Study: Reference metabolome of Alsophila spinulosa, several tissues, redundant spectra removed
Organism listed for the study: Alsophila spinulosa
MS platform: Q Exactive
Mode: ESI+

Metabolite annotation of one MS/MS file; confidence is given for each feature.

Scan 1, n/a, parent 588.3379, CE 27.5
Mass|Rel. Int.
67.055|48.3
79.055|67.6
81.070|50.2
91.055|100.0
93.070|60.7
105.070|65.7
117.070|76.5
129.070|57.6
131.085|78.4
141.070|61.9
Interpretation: C29H50NO11+; most likely C29H46O11 as [M+NH4]+. No structure assigned.
Peaks: 141.070: C11H9+; 131.085: C10H11+; 129.070: C10H9+; 117.070: C9H9+; 105.070: C8H9+; 93.070: C7H9+; 91.055: C7H7+; 81.070: C6H9+; 79.055: C6H7+; 67.055: C5H7+

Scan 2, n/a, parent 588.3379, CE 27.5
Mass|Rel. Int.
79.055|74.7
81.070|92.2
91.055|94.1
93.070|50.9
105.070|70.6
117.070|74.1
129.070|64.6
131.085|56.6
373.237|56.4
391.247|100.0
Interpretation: Ion formula C29H50NO11+; adduct and structure open.
Peaks: 391.247: C23H35O5+; 131.085: C10H11+; 129.070: C10H9+; 117.070: C9H9+; 105.070: C8H9+; 93.070: C7H9+; 91.055: C7H7+; 81.070: C6H9+; 79.055: C6H7+

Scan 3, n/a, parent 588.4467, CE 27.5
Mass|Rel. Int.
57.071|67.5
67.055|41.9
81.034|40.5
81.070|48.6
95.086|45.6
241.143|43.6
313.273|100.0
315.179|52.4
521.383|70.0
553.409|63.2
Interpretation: C32H62NO8+; most likely C32H58O8 as [M+NH4]+. No structure assigned.
Peaks: 553.409: C32H57O7+ loss of H2O + NH3; 521.383: C31H53O6+ loss of CH9NO2; 315.179: C16H27O6+; 313.273: C19H37O3+; 241.143: C13H21O4+; 95.086: C7H11+; 81.070: C6H9+; 81.034: C5H5O+; 67.055: C5H7+; 57.071: C4H9+

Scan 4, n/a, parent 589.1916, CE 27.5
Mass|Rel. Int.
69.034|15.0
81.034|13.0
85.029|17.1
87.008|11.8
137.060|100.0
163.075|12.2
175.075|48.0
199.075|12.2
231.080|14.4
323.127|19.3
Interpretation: Ion formula C29H33O13+; adduct and structure open.
Peaks: 323.127: C20H19O4+; 231.080: C17H11O+; 199.075: C13H11O2+; 175.075: C11H11O2+; 163.075: C10H11O2+; 137.060: C8H9O2+; 87.008: C3H3O3+; 85.029: C4H5O2+; 81.034: C5H5O+; 69.034: C4H5O+

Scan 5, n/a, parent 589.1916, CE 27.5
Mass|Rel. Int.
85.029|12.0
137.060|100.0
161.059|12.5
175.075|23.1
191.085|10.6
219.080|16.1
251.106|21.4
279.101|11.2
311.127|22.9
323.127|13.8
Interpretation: Ion formula C29H33O13+; adduct and structure open.
Peaks: 311.127: C19H19O4+; 279.101: C18H15O3+; 251.106: C17H15O2+; 219.080: C16H11O+; 191.085: C15H11+; 175.075: C11H11O2+; 161.059: C10H9O2+; 137.060: C8H9O2+; 85.029: C4H5O2+

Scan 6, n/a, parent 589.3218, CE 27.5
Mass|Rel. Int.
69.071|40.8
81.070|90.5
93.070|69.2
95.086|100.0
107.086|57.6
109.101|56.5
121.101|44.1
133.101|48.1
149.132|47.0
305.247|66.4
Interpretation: C29H49O12+; most likely C29H48O12 as [M+H]+. No structure assigned. Likely class: Prenol lipids.
Peaks: 305.247: C20H33O2+; 149.132: C11H17+; 133.101: C10H13+; 121.101: C9H13+; 109.101: C8H13+; 107.086: C8H11+; 95.086: C7H11+; 93.070: C7H9+; 81.070: C6H9+; 69.071: C5H9+

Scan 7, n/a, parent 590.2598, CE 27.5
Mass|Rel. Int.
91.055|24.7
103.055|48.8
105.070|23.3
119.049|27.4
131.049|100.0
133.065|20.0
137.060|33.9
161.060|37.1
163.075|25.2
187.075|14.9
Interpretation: C30H40NO11+; most likely C30H36O11 as [M+NH4]+. No structure assigned.
Peaks: 187.075: C12H11O2+; 163.075: C10H11O2+; 161.060: C10H9O2+; 137.060: C8H9O2+; 133.065: C9H9O+; 131.049: C9H7O+; 119.049: C8H7O+; 105.070: C8H9+; 103.055: C8H7+; 91.055: C7H7+
Ranked candidates for C30H36O11 [M+NH4]+: 0.12 COc1cc(C(O)C(CO)Oc2ccc(C(O)C(CO)Oc3ccc(C=CCO)cc3OC)cc2OC)ccc1O (in silico); 0.88 other

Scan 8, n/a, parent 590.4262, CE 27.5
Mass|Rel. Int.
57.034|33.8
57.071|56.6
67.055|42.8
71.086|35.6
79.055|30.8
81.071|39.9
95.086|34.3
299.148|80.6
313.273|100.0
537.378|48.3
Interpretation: C31H60NO9+; most likely C31H56O9 as [M+NH4]+. No structure assigned.
Peaks: 537.378: C31H53O7+ loss of 2 H2O + NH3; 313.273: C19H37O3+; 299.148: C15H23O6+; 95.086: C7H11+; 81.071: C6H9+; 79.055: C6H7+; 71.086: C5H11+; 67.055: C5H7+; 57.071: C4H9+; 57.034: C3H5O+

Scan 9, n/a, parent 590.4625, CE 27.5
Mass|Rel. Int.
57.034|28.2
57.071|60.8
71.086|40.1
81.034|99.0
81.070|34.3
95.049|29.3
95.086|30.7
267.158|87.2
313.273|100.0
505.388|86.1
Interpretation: C32H64NO8+; most likely C32H60O8 as [M+NH4]+. No structure assigned.
Peaks: 505.388: C31H53O5+ loss of CH11NO3; 313.273: C19H37O3+; 267.158: C15H23O4+; 95.086: C7H11+; 95.049: C6H7O+; 81.070: C6H9+; 81.034: C5H5O+; 71.086: C5H11+; 57.071: C4H9+; 57.034: C3H5O+

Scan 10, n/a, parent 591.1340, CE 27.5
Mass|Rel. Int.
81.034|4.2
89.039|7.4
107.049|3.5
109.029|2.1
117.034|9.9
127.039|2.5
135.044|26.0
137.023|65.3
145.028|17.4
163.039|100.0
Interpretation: Ion formula C27H27O15+; adduct and structure open.
Peaks: 163.039: C9H7O3+; 145.028: C9H5O2+; 137.023: C7H5O3+; 135.044: C8H7O2+; 117.034: C8H5O+; 89.039: C7H5+; 81.034: C5H5O+

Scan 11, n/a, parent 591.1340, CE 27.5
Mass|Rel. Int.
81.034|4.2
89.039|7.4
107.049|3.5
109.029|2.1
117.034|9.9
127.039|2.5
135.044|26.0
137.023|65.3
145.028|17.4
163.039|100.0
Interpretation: Ion formula C27H27O15+; adduct and structure open.
Peaks: 163.039: C9H7O3+; 145.028: C9H5O2+; 137.023: C7H5O3+; 135.044: C8H7O2+; 117.034: C8H5O+; 89.039: C7H5+; 81.034: C5H5O+

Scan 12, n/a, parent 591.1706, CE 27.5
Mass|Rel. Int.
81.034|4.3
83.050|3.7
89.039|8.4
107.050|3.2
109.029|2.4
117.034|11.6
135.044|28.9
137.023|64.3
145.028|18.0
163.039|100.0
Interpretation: Ion formula C28H31O14+; adduct and structure open. Likely class: Cinnamic acids and derivatives.
Peaks: 163.039: C9H7O3+; 145.028: C9H5O2+; 137.023: C7H5O3+; 135.044: C8H7O2+; 117.034: C8H5O+; 89.039: C7H5+; 81.034: C5H5O+

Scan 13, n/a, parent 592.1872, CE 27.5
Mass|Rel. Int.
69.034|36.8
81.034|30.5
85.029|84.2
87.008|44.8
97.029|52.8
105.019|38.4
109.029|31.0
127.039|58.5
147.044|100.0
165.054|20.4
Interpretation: C24H34NO16+; most likely C24H30O16 as [M+NH4]+. No structure assigned.
Peaks: 165.054: C9H9O3+; 147.044: C9H7O2+; 127.039: C6H7O3+; 109.029: C6H5O2+; 105.019: C3H5O4+; 97.029: C5H5O2+; 87.008: C3H3O3+; 85.029: C4H5O2+; 81.034: C5H5O+; 69.034: C4H5O+

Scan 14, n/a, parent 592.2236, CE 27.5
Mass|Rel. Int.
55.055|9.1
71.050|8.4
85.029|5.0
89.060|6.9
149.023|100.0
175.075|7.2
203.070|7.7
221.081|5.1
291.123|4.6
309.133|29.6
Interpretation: Formula only (level 4): C25H34O15, [M+NH4]+.
Peaks: 309.133: C16H21O6+; 291.123: C16H19O5+; 221.081: C12H13O4+; 203.070: C12H11O3+; 175.075: C11H11O2+; 149.023: C8H5O3+; 89.060: C4H9O2+; 85.029: C4H5O2+; 71.050: C4H7O+; 55.055: C4H7+

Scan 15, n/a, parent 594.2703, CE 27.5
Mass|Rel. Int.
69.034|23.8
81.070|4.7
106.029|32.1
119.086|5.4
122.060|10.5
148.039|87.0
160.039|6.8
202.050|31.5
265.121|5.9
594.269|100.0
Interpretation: Putatively Afidopyropen (C33H39NO9, [M+H]+): CC1(COC(=O)C2CC2)C(OC(=O)C2CC2)CCC2(C)C1CC(O)C1(C)Oc3cc(-c4cccnc4)oc(=O)c3C(O)C21.
Peaks: 594.269: C33H40NO9+ (precursor); 202.050: C11H8NO3+; 160.039: C9H6NO2+; 148.039: C8H6NO2+; 122.060: C7H8NO+; 119.086: C9H11+; 106.029: C6H4NO+; 81.070: C6H9+; 69.034: C4H5O+ from *C(=O)C1CC1

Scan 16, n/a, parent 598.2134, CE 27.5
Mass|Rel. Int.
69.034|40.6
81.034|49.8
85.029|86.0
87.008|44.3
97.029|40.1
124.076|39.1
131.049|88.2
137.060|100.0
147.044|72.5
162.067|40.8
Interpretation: Ion formula C27H36NO14+; adduct and structure open.
Peaks: 162.067: C10H10O2+•; 147.044: C9H7O2+; 137.060: C8H9O2+; 131.049: C9H7O+; 97.029: C5H5O2+; 87.008: C3H3O3+; 85.029: C4H5O2+; 81.034: C5H5O+; 69.034: C4H5O+

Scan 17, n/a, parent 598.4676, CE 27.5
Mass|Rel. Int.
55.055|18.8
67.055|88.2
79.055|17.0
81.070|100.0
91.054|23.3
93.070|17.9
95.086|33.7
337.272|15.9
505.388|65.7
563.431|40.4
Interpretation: C34H64NO7+; most likely C34H60O7 as [M+NH4]+. No structure assigned.
Peaks: 563.431: C34H59O6+ loss of H2O + NH3; 505.388: C31H53O5+ loss of C3H11NO2; 95.086: C7H11+; 93.070: C7H9+; 91.054: C7H7+; 81.070: C6H9+; 79.055: C6H7+; 67.055: C5H7+; 55.055: C4H7+

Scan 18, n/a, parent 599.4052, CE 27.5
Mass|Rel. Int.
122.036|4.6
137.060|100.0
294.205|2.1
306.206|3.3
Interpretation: Ion formula C35H55N2O6+; adduct and structure open.
Peaks: 137.060: C8H9O2+

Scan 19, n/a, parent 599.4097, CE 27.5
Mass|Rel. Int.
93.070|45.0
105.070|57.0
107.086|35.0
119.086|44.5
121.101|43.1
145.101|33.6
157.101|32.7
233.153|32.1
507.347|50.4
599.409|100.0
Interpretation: Ion formula C40H55O4+; adduct and structure open. Likely class: Prenol lipids.
Peaks: 599.409: C40H55O4+ (precursor); 507.347: C33H47O4+ loss of C7H8; 233.153: C15H21O2+; 157.101: C12H13+; 145.101: C11H13+; 121.101: C9H13+; 119.086: C9H11+; 107.086: C8H11+; 105.070: C8H9+; 93.070: C7H9+

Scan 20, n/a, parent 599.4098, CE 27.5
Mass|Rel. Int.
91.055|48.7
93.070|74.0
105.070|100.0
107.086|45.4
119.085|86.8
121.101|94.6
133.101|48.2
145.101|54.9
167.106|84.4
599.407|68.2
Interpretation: Ion formula C40H55O4+; adduct and structure open. Likely class: Prenol lipids.
Peaks: 599.407: C40H55O4+ (precursor); 167.106: C10H15O2+; 145.101: C11H13+; 133.101: C10H13+; 121.101: C9H13+; 119.085: C9H11+; 107.086: C8H11+; 105.070: C8H9+; 93.070: C7H9+; 91.055: C7H7+

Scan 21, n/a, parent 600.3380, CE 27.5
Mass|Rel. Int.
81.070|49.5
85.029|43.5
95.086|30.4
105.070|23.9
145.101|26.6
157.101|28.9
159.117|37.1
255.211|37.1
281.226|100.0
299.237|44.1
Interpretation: C30H50NO11+; most likely C30H46O11 as [M+NH4]+. No structure assigned. Likely class: Steroids and steroid derivatives.
Peaks: 299.237: C21H31O+; 281.226: C21H29+; 255.211: C19H27+; 159.117: C12H15+; 157.101: C12H13+; 145.101: C11H13+; 105.070: C8H9+; 95.086: C7H11+; 85.029: C4H5O2+; 81.070: C6H9+

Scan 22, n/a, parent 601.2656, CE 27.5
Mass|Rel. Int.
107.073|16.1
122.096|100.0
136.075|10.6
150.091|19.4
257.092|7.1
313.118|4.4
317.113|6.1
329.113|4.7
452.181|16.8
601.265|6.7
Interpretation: C33H37N4O7+; most likely C33H36N4O7 as [M+H]+. No structure assigned. Likely class: Tetrapyrroles and derivatives.
Peaks: 601.265: C33H37N4O7+ (precursor); 452.181: C24H26N3O6+; 329.113: C17H17N2O5+; 317.113: C16H17N2O5+; 313.118: C17H17N2O4+; 257.092: C14H13N2O3+; 150.091: C9H12NO+; 136.075: C8H10NO+; 122.096: C8H12N+; 107.073: C7H9N+•

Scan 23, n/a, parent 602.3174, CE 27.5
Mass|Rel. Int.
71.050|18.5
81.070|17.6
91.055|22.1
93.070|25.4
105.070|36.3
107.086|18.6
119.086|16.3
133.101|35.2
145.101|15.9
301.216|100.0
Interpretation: C29H48NO12+; most likely C29H44O12 as [M+NH4]+. No structure assigned.
Peaks: 301.216: C20H29O2+; 145.101: C11H13+; 133.101: C10H13+; 119.086: C9H11+; 107.086: C8H11+; 105.070: C8H9+; 93.070: C7H9+; 91.055: C7H7+; 81.070: C6H9+; 71.050: C4H7O+

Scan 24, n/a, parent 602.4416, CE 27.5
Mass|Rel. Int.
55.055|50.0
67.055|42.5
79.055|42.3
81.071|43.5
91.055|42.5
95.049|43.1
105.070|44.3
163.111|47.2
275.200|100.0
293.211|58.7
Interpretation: Ion formula C36H60NO6+; adduct and structure open.
Peaks: 293.211: C18H29O3+; 275.200: C18H27O2+; 163.111: C11H15O+; 105.070: C8H9+; 95.049: C6H7O+; 91.055: C7H7+; 81.071: C6H9+; 79.055: C6H7+; 67.055: C5H7+; 55.055: C4H7+

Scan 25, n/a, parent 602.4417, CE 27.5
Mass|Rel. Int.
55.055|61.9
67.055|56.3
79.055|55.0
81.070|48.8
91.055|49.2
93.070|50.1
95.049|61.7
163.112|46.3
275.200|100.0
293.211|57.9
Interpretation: Ion formula C36H60NO6+; adduct and structure open.
Peaks: 293.211: C18H29O3+; 275.200: C18H27O2+; 163.112: C11H15O+; 95.049: C6H7O+; 93.070: C7H9+; 91.055: C7H7+; 81.070: C6H9+; 79.055: C6H7+; 67.055: C5H7+; 55.055: C4H7+

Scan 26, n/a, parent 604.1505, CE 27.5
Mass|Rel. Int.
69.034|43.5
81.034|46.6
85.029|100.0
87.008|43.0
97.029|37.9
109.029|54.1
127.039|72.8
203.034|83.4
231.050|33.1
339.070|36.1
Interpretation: Tentative composition C24H30NO17+.
Peaks: 339.070: C15H15O9+; 231.050: C9H11O7+; 203.034: C11H7O4+; 127.039: C6H7O3+; 109.029: C6H5O2+; 97.029: C5H5O2+; 87.008: C3H3O3+; 85.029: C4H5O2+; 81.034: C5H5O+; 69.034: C4H5O+

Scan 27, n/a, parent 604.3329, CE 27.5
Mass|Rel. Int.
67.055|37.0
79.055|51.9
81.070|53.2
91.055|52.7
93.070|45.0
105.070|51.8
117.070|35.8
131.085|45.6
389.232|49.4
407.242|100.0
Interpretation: C29H50NO12+; most likely C29H46O12 as [M+NH4]+. No structure assigned.
Peaks: 407.242: C23H35O6+; 131.085: C10H11+; 117.070: C9H9+; 105.070: C8H9+; 93.070: C7H9+; 91.055: C7H7+; 81.070: C6H9+; 79.055: C6H7+; 67.055: C5H7+

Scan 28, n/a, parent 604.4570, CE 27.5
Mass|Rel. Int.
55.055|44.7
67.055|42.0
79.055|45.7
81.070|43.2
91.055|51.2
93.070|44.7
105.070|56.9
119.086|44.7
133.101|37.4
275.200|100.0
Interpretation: C36H62NO6+; most likely C36H58O6 as [M+NH4]+. No structure assigned.
Peaks: 275.200: C18H27O2+; 133.101: C10H13+; 119.086: C9H11+; 105.070: C8H9+; 93.070: C7H9+; 91.055: C7H7+; 81.070: C6H9+; 79.055: C6H7+; 67.055: C5H7+; 55.055: C4H7+

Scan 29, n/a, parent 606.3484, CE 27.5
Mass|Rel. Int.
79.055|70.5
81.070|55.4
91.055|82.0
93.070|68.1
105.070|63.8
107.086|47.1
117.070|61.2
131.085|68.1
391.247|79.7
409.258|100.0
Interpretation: C29H52NO12+; most likely C29H48O12 as [M+NH4]+. No structure assigned.
Peaks: 409.258: C23H37O6+; 131.085: C10H11+; 117.070: C9H9+; 107.086: C8H11+; 105.070: C8H9+; 93.070: C7H9+; 91.055: C7H7+; 81.070: C6H9+; 79.055: C6H7+

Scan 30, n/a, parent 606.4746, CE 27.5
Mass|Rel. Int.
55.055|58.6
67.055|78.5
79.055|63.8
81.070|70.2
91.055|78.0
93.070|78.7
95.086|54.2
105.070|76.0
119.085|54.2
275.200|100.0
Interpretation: C36H64NO6+; most likely C36H60O6 as [M+NH4]+. No structure assigned.
Peaks: 275.200: C18H27O2+; 119.085: C9H11+; 105.070: C8H9+; 95.086: C7H11+; 93.070: C7H9+; 91.055: C7H7+; 81.070: C6H9+; 79.055: C6H7+; 67.055: C5H7+; 55.055: C4H7+

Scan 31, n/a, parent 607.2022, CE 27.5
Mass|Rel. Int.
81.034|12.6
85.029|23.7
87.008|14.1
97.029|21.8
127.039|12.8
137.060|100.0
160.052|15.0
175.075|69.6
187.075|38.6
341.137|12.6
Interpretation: C29H35O14+; most likely C29H34O14 as [M+H]+. No structure assigned. Likely class: Lignan glycosides.
Peaks: 187.075: C12H11O2+; 175.075: C11H11O2+; 160.052: C10H8O2+•; 137.060: C8H9O2+; 127.039: C6H7O3+; 97.029: C5H5O2+; 87.008: C3H3O3+; 85.029: C4H5O2+; 81.034: C5H5O+
Ranked candidates for C29H34O14 [M+H]+: 0.15 COc1cc(C2OCC3C(c4ccc(OC5OC(COC(=O)CC(=O)O)C(O)C(O)C5O)c(OC)c4)OCC23)ccc1O (in silico); 0.85 other

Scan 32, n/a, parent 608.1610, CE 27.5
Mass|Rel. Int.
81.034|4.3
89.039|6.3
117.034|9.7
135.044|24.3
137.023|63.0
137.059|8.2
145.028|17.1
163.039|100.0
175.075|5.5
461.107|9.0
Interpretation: Tentative composition C27H30NO15+.
Peaks: 461.107: C22H21O11+; 175.075: C11H11O2+; 163.039: C9H7O3+; 145.028: C9H5O2+; 137.059: C8H9O2+; 137.023: C7H5O3+; 135.044: C8H7O2+; 117.034: C8H5O+; 89.039: C7H5+; 81.034: C5H5O+

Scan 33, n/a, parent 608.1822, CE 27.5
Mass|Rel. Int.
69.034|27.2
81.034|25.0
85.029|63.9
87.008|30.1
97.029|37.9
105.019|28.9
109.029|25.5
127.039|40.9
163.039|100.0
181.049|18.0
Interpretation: C24H34NO17+; most likely C24H30O17 as [M+NH4]+. No structure assigned.
Peaks: 181.049: C9H9O4+; 163.039: C9H7O3+; 127.039: C6H7O3+; 109.029: C6H5O2+; 105.019: C3H5O4+; 97.029: C5H5O2+; 87.008: C3H3O3+; 85.029: C4H5O2+; 81.034: C5H5O+; 69.034: C4H5O+

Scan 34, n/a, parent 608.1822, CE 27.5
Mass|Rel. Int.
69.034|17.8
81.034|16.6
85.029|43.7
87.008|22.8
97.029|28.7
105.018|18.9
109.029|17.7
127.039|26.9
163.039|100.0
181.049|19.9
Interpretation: C24H34NO17+; most likely C24H30O17 as [M+NH4]+. No structure assigned.
Peaks: 181.049: C9H9O4+; 163.039: C9H7O3+; 127.039: C6H7O3+; 109.029: C6H5O2+; 105.018: C3H5O4+; 97.029: C5H5O2+; 87.008: C3H3O3+; 85.029: C4H5O2+; 81.034: C5H5O+; 69.034: C4H5O+

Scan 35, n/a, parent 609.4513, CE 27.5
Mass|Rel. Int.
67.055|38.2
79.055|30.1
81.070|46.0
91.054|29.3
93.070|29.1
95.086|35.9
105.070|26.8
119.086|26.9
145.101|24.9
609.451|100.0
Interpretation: Ion formula C39H61O5+; adduct and structure open.
Peaks: 609.451: C39H61O5+ (precursor); 145.101: C11H13+; 119.086: C9H11+; 105.070: C8H9+; 95.086: C7H11+; 93.070: C7H9+; 91.054: C7H7+; 81.070: C6H9+; 79.055: C6H7+; 67.055: C5H7+

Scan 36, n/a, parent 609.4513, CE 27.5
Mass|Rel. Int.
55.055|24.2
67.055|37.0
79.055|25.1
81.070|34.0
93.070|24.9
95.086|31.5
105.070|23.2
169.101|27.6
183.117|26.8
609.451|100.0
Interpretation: Ion formula C39H61O5+; adduct and structure open.
Peaks: 609.451: C39H61O5+ (precursor); 183.117: C14H15+; 169.101: C13H13+; 105.070: C8H9+; 95.086: C7H11+; 93.070: C7H9+; 81.070: C6H9+; 79.055: C6H7+; 67.055: C5H7+; 55.055: C4H7+

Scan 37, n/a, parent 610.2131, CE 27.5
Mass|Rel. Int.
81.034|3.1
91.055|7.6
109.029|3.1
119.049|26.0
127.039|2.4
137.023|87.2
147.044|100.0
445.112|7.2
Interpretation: C28H36NO14+; most likely C28H32O14 as [M+NH4]+. No structure assigned.
Peaks: 445.112: C22H21O10+; 147.044: C9H7O2+; 137.023: C7H5O3+; 119.049: C8H7O+; 91.055: C7H7+

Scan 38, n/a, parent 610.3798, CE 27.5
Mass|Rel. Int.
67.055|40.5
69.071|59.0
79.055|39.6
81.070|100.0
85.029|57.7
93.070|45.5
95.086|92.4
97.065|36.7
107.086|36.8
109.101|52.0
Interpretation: C29H56NO12+; most likely C29H52O12 as [M+NH4]+. No structure assigned.
Peaks: 109.101: C8H13+; 107.086: C8H11+; 97.065: C6H9O+; 95.086: C7H11+; 93.070: C7H9+; 85.029: C4H5O2+; 81.070: C6H9+; 79.055: C6H7+; 69.071: C5H9+; 67.055: C5H7+
